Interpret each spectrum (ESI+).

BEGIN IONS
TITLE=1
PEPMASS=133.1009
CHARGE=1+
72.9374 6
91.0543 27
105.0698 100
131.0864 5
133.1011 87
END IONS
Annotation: Composition C10H13+; not identified further. Possibly formed in the source. Retention 4.1 min.
Annotated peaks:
  91.0543 = C7H7+ (C3H6 lost)
  105.0698 = C8H9+ (C2H4 lost)
  133.1011 = C10H13+ (precursor)

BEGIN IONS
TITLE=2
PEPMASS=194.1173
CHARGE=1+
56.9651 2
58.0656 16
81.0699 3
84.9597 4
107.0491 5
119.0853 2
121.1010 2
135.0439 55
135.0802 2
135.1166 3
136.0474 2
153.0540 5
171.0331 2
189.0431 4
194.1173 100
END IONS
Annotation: Composition C11H16NO2+; not identified further. Retention 4.1 min.
Annotated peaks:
  58.0656 = C3H8N+
  81.0699 = C6H9+
  107.0491 = C7H7O+ (C4H9NO lost)
  135.0439 = C8H7O2+ (C3H9N lost)
  135.1166 = C10H15+ (CHNO2 lost)
  194.1173 = C11H16NO2+ (precursor)
Structure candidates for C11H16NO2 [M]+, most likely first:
  0.30 (4-carboxyphenyl)methyl-trimethylazanium, C[N+](C)(C)Cc1ccc(C(=O)O)cc1
  0.70 something else

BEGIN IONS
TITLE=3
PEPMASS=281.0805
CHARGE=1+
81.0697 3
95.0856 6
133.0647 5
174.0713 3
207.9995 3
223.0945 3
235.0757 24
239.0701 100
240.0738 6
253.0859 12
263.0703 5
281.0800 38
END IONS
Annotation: Tentative composition C17H13O4+. Retention 4.2 min.
Annotated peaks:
  133.0647 = C9H9O+
  235.0757 = C16H11O2+ (CH2O2 lost)
  239.0701 = C15H11O3+ (C2H2O lost)
  253.0859 = C16H13O3+ (CO lost)
  263.0703 = C17H11O3+ (H2O lost)
  281.0800 = C17H13O4+ (precursor)

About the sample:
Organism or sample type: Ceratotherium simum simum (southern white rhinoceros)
Mass spectrometer: Q Exactive
Study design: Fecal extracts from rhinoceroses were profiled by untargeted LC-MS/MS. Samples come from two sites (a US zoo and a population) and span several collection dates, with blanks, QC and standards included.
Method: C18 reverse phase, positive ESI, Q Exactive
Sex: male
Material: feces
Health: healthy
Extract: methanol-water (1:1)
Data set: SD Zoo - Rhino fecal samples 2019
